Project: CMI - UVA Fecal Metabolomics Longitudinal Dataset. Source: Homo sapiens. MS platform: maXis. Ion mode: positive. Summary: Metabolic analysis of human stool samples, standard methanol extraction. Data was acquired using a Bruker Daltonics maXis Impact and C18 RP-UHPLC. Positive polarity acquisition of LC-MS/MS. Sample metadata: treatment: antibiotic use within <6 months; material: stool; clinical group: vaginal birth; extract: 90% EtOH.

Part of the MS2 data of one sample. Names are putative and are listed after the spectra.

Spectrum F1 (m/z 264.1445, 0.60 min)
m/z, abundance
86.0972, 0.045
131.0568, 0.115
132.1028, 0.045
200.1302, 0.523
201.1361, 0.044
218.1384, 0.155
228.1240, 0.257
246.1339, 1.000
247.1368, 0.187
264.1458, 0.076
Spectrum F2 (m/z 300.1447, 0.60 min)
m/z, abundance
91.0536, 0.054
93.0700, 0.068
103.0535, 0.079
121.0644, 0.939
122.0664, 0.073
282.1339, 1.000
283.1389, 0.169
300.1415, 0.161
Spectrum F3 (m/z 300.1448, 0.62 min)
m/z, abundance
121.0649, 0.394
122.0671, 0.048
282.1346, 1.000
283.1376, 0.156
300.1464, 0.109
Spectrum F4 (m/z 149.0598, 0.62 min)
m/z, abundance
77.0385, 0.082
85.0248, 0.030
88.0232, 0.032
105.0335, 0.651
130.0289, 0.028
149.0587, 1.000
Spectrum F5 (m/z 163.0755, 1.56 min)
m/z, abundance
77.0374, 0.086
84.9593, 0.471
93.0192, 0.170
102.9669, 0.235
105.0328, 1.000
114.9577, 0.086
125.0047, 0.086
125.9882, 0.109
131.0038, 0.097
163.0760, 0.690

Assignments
F1 (264.1445): Ion C11H22NO6+, likely [M+H]+ of C11H21NO6; structure open. Likely class: Carboxylic acids and derivatives. Estimated probability 0.98.
Structure candidates for C11H21NO6 [M+H]+, most likely first: CC(C)CC(NCC(=O)C(O)C(O)CO)C(=O)O: 19%; CC(C)CC(NCC1(O)OCC(O)C1O)C(=O)O (in silico): 11%; CCC(C)C(NCC(=O)C(O)C(O)CO)C(=O)O: 4%; other: 66%
Annotated peaks: m/z 86.0972 C5H12N+; m/z 218.1384 C10H20NO4+ loss of CH2O2; m/z 228.1240 C11H18NO4+ loss of 2 H2O; m/z 246.1339 C11H20NO5+ loss of H2O; m/z 264.1458 C11H22NO6+ precursor
F2 (300.1447): Ion C14H22NO6+, likely [M+H]+ of C14H21NO6; structure open. Estimated probability 0.98.
Structure candidates for C14H21NO6 [M+H]+, most likely first: Oc1ccc(CCNCC2(O)OCC(O)C(O)C2O)cc1 (in silico): 6%; OCC1OC(O)(CNCCc2ccc(O)cc2)C(O)C1O (in silico): 5%; other: 89%
Annotated peaks: m/z 91.0536 C7H7+; m/z 93.0700 C7H9+; m/z 103.0535 C8H7+; m/z 121.0644 C8H9O+; m/z 282.1339 C14H20NO5+ loss of H2O; m/z 300.1415 C14H22NO6+ precursor
F3 (300.1448): Ion C14H22NO6+, likely [M+H]+ of C14H21NO6; structure open.
Structure candidates for C14H21NO6 [M+H]+, most likely first: Oc1ccc(CCNCC2(O)OCC(O)C(O)C2O)cc1 (in silico): 6%; OCC1OC(O)(CNCCc2ccc(O)cc2)C(O)C1O (in silico): 5%; other: 89%
Annotated peaks: m/z 121.0649 C8H9O+; m/z 282.1346 C14H20NO5+ loss of H2O; m/z 300.1464 C14H22NO6+ precursor
F4 (149.0598): Ion C9H9O2+, likely [M+H]+ of C9H8O2; structure open. Estimated probability 0.95.
Structure candidates for C9H8O2 [M+H]+, most likely first: Cinnamic acid, O=C(O)C=Cc1ccccc1: 39%; Vinyl benzoate, C=COC(=O)c1ccccc1: 7%; other: 54%
Annotated peaks: m/z 77.0385 C6H5+ loss of C3H4O2; m/z 105.0335 C7H5O+ loss of C2H4O; m/z 149.0587 C9H9O2+ precursor
F5 (163.0755): Composition C10H11O2+; not identified further.
Structure candidates for C10H12O3 [M+H-H2O]+, most likely first: 2-hydroxypropyl benzoate, CC(O)COC(=O)c1ccccc1: 6%; 3-hydroxypropyl benzoate, O=C(OCCCO)c1ccccc1: 4%; other: 90%
Annotated peaks: m/z 77.0374 C6H5+ loss of C4H6O2; m/z 105.0328 C7H5O+ loss of C3H6O; m/z 163.0760 C10H11O2+ precursor
